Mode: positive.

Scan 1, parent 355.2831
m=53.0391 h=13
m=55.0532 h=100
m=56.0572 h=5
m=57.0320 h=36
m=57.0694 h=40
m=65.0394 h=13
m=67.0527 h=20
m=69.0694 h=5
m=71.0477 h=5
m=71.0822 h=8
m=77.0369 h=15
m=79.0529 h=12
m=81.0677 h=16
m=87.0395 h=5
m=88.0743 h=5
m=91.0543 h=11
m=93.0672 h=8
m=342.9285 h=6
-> Composition C21H39O4+; not identified further. RT 149 s.
Annotated peaks: 53.0391: C4H5+ | 55.0532: C4H7+ | 57.0320: C3H5O+ | 57.0694: C4H9+ | 65.0394: C5H5+ | 67.0527: C5H7+ | 69.0694: C5H9+ | 71.0477: C4H7O+ | 77.0369: C6H5+ | 79.0529: C6H7+ | 91.0543: C7H7+

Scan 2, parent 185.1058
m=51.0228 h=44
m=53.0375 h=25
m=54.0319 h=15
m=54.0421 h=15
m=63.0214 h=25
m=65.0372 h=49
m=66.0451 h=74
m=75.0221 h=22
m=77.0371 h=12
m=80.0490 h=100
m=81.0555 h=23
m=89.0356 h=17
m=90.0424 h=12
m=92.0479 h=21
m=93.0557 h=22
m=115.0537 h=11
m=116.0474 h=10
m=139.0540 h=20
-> Ion C12H13N2+, likely [M+H]+ of C12H12N2; structure open. RT 110 s.
Annotated peaks: 51.0228: C4H3+ | 53.0375: C4H5+ | 63.0214: C5H3+ | 65.0372: C5H5+ | 77.0371: C6H5+ | 80.0490: C5H6N+ | 92.0479: C6H6N+ (C6H7N lost) | 115.0537: C9H7+ (C3H6N2 lost) | 139.0540: C11H7+ (CH6N2 lost)

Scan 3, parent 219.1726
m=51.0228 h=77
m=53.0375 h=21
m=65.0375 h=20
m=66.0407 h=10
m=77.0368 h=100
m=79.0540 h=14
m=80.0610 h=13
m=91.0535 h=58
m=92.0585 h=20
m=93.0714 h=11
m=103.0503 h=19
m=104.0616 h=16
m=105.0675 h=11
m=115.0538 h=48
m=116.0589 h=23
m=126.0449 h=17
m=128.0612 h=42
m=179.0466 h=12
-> Composition C15H23O+; not identified further. RT 108 s.
Annotated peaks: 51.0228: C4H3+ | 53.0375: C4H5+ | 65.0375: C5H5+ | 77.0368: C6H5+ | 79.0540: C6H7+ | 91.0535: C7H7+ | 115.0538: C9H7+

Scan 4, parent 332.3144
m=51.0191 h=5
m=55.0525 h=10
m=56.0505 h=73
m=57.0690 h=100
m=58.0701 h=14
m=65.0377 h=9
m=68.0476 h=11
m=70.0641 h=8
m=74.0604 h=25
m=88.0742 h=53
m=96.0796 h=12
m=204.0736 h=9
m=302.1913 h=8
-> Composition C19H42NO3+; not identified further. Class: Organonitrogen compounds. RT 145 s.
Annotated peaks: 55.0525: C4H7+ | 56.0505: C3H6N+ | 57.0690: C4H9+ | 65.0377: C5H5+ | 68.0476: C4H6N+ | 70.0641: C4H8N+ | 74.0604: C3H8NO+ | 88.0742: C4H10NO+ | 96.0796: C6H10N+
Candidates for C19H41NO3 [M+H]+, with the chance of each: CCCCCCCCCCCCCCC[N+]([O-])(CCO)CCO (in silico) 13% | 2-[3-dodecoxypropyl(2-hydroxyethyl)amino]ethanol, CCCCCCCCCCCCOCCCN(CCO)CCO 4% | CCCCCCCCCCCCCCOCN(CCO)CCO (in silico) 3% | other 80%

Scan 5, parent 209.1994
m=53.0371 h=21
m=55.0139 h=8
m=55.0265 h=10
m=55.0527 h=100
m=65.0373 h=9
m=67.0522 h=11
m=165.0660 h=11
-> Composition C13H25N2+; not identified further. RT 94 s.
Annotated peaks: 53.0371: C4H5+ | 55.0527: C4H7+ | 65.0373: C5H5+
Candidates for C13H24N2 [M+H]+, with the chance of each: N,N'-dicyclohexylmethanimidamide, C(=NC1CCCCC1)NC1CCCCC1 12% | other 88%

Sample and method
Sample origin: Antarctic bacteria
Instrument: Agilent QTOF
This injection: treatment: lipopolysaccharide (LPS); medium: ES
Project: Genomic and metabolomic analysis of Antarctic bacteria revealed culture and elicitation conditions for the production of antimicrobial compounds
